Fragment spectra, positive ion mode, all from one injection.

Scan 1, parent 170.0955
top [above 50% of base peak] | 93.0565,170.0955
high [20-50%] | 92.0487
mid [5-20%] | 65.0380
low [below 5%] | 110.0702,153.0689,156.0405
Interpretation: Ion formula C12H12N+; adduct and structure open. Class: Benzene and substituted derivatives. (p = 1.00). Eluted at 1019 s.
Assigned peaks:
170.0955 C12H12N+ precursor
153.0689 C12H9+
93.0565 C6H7N+•
92.0487 C6H6N+
65.0380 C5H5+

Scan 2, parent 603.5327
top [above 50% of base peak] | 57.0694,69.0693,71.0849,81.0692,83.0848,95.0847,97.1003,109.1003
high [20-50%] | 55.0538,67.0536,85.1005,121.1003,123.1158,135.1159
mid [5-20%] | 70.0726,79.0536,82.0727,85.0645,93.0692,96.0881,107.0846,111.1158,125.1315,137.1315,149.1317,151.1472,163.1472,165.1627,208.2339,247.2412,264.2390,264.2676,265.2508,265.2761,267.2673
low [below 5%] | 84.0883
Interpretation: Ion formula C39H71O4+; adduct and structure open. Class: Glycerolipids. (p = 1.00). Eluted at 1013 s.
Assigned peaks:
267.2673 C18H35O+
265.2508 C18H33O+
247.2412 C18H31+
165.1627 C12H21+
163.1472 C12H19+
151.1472 C11H19+
149.1317 C11H17+
137.1315 C10H17+
135.1159 C10H15+
125.1315 C9H17+
123.1158 C9H15+
121.1003 C9H13+
111.1158 C8H15+
109.1003 C8H13+
107.0846 C8H11+
97.1003 C7H13+
95.0847 C7H11+
93.0692 C7H9+
85.1005 C6H13+
85.0645 C5H9O+
83.0848 C6H11+
81.0692 C6H9+
79.0536 C6H7+
71.0849 C5H11+
69.0693 C5H9+
67.0536 C5H7+
57.0694 C4H9+
55.0538 C4H7+

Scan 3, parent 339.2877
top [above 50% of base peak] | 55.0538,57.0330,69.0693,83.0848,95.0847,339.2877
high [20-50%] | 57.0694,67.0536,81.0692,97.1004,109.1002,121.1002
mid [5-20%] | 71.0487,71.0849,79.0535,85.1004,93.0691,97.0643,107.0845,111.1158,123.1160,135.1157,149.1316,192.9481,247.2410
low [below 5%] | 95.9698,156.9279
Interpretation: C21H39O3+; most likely C21H40O4 as [M+H-H2O]+. No structure assigned. Class: Glycerolipids. (p = 0.98). Eluted at 1013 s.
Assigned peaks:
339.2877 C21H39O3+ precursor
247.2410 C18H31+
149.1316 C11H17+
135.1157 C10H15+
123.1160 C9H15+
121.1002 C9H13+
111.1158 C8H15+
109.1002 C8H13+
107.0845 C8H11+
97.1004 C7H13+
97.0643 C6H9O+
95.0847 C7H11+
93.0691 C7H9+
85.1004 C6H13+
83.0848 C6H11+
81.0692 C6H9+
79.0535 C6H7+
71.0849 C5H11+
71.0487 C4H7O+
69.0693 C5H9+
67.0536 C5H7+
57.0694 C4H9+
57.0330 C3H5O+
55.0538 C4H7+

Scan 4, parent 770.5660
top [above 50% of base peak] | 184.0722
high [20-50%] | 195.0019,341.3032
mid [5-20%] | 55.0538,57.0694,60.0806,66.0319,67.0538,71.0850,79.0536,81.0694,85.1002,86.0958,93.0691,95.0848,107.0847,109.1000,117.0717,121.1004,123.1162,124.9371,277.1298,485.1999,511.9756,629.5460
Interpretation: Ion formula probably C43H81NO8P+. Class: Glycerophospholipids. (p = 0.84). Eluted at 1017 s.
Assigned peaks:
629.5460 C41H73O4+
341.3032 C21H41O3+
184.0722 C5H15NO4P+
123.1162 C9H15+
121.1004 C9H13+
109.1000 C8H13+
107.0847 C8H11+
95.0848 C7H11+
93.0691 C7H9+
86.0958 C5H12N+
85.1002 C6H13+
81.0694 C6H9+
79.0536 C6H7+
71.0850 C5H11+
67.0538 C5H7+
60.0806 C3H10N+
57.0694 C4H9+
55.0538 C4H7+

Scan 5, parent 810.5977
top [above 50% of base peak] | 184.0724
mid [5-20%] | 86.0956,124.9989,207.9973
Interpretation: C46H85NO8P+; most likely C46H84NO8P as [M+H]+. No structure assigned. Class: Glycerophospholipids. (p = 0.92). Eluted at 1013 s.
Assigned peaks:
184.0724 C5H15NO4P+
124.9989 C2H6O4P+
86.0956 C5H12N+

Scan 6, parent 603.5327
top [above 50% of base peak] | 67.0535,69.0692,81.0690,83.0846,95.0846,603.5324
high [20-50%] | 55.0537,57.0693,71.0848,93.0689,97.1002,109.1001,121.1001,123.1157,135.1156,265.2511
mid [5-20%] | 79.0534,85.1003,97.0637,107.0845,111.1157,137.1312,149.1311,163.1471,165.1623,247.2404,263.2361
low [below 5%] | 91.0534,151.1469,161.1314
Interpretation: Ion formula C39H71O4+; adduct and structure open. Class: Glycerolipids. (p = 1.00). Eluted at 1012 s.
Assigned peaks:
603.5324 C39H71O4+ precursor
265.2511 C18H33O+
263.2361 C18H31O+
247.2404 C18H31+
165.1623 C12H21+
163.1471 C12H19+
161.1314 C12H17+
151.1469 C11H19+
149.1311 C11H17+
137.1312 C10H17+
135.1156 C10H15+
123.1157 C9H15+
121.1001 C9H13+
111.1157 C8H15+
109.1001 C8H13+
107.0845 C8H11+
97.1002 C7H13+
97.0637 C6H9O+
95.0846 C7H11+
93.0689 C7H9+
91.0534 C7H7+
85.1003 C6H13+
83.0846 C6H11+
81.0690 C6H9+
79.0534 C6H7+
71.0848 C5H11+
69.0692 C5H9+
67.0535 C5H7+
57.0693 C4H9+
55.0537 C4H7+

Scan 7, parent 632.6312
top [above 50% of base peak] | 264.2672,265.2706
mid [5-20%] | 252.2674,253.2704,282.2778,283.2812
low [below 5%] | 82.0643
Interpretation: [M+H-H2O]+ of Cer 18:1;O2/24:0, C42H83NO3 (rule-based lipid annotation). Eluted at 1014 s.
Assigned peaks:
282.2778 C18H36NO+
264.2672 C18H34N+
252.2674 C17H34N+
82.0643 C5H8N+

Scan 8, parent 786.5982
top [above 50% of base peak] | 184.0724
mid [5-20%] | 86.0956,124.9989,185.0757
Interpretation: [M+H]+ of PC 36:2, C44H84NO8P (rule-based lipid annotation). Sum composition; the individual chains are not resolved. Eluted at 1019 s.
Assigned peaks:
184.0724 C5H15NO4P+
124.9989 C2H6O4P+
86.0956 C5H12N+

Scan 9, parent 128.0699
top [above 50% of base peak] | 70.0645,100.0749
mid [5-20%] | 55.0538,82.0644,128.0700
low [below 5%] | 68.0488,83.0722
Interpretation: Ion formula C6H10NO2+; adduct and structure open. (p = 0.99). Eluted at 1018 s.
Assigned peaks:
128.0700 C6H10NO2+ precursor
100.0749 C5H10NO+
82.0644 C5H8N+
70.0645 C4H8N+
68.0488 C4H6N+
55.0538 C4H7+

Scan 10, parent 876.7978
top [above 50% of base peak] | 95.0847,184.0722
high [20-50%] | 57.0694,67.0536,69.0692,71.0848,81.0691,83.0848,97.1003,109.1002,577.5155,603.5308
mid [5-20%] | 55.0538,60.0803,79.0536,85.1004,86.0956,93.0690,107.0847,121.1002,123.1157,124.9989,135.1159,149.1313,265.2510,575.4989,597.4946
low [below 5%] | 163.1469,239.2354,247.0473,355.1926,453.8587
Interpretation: Precursor ion composition C55H106NO6+; no structure assigned. Eluted at 1013 s.
Assigned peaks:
603.5308 C39H71O4+
577.5155 C37H69O4+
575.4989 C37H67O4+
265.2510 C18H33O+
239.2354 C16H31O+
184.0722 C9H12O4+•
163.1469 C12H19+
149.1313 C11H17+
135.1159 C10H15+
123.1157 C9H15+
121.1002 C9H13+
109.1002 C8H13+
107.0847 C8H11+
97.1003 C7H13+
95.0847 C7H11+
93.0690 C7H9+
86.0956 C5H12N+
85.1004 C6H13+
83.0848 C6H11+
81.0691 C6H9+
79.0536 C6H7+
71.0848 C5H11+
69.0692 C5H9+
67.0536 C5H7+
60.0803 C3H10N+
57.0694 C4H9+
55.0538 C4H7+

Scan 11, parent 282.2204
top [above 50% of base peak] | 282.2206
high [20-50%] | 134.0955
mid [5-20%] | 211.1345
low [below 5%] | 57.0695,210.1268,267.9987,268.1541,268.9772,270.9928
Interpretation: C20H28N+; most likely C20H27N as [M+H]+. No structure assigned. Class: Benzene and substituted derivatives. (p = 0.96). Eluted at 1017 s.
Chance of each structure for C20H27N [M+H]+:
N-phenyl-4-(2,4,4-trimethylpentan-2-yl)aniline, CC(C)(C)CC(C)(C)c1ccc(Nc2ccccc2)cc1 0.33
DBDPA, CC(C)(C)c1ccc(Nc2ccc(C(C)(C)C)cc2)cc1 0.10
4-(2-methylheptan-2-yl)-N-phenylaniline, CCCCCC(C)(C)c1ccc(Nc2ccccc2)cc1 0.06
something else 0.51
Assigned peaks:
282.2206 C20H28N+ precursor
211.1345 C15H17N+•
210.1268 C15H16N+
134.0955 C9H12N+
57.0695 C4H9+

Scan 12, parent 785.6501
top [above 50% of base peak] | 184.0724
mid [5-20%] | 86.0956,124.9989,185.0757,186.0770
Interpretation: Lipid: SM 40:2;O2 (C45H89N2O6P, [M+H]+). Only the total of carbons and double bonds is known. Eluted at 1012 s.
Assigned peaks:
184.0724 C5H15NO4P+
124.9989 C2H6O4P+
86.0956 C5H12N+

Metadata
Mass spectrometer: Orbitrap Fusion Lumos
Method: C18 HSS T3, positive mode
Run type: blank
Dataset: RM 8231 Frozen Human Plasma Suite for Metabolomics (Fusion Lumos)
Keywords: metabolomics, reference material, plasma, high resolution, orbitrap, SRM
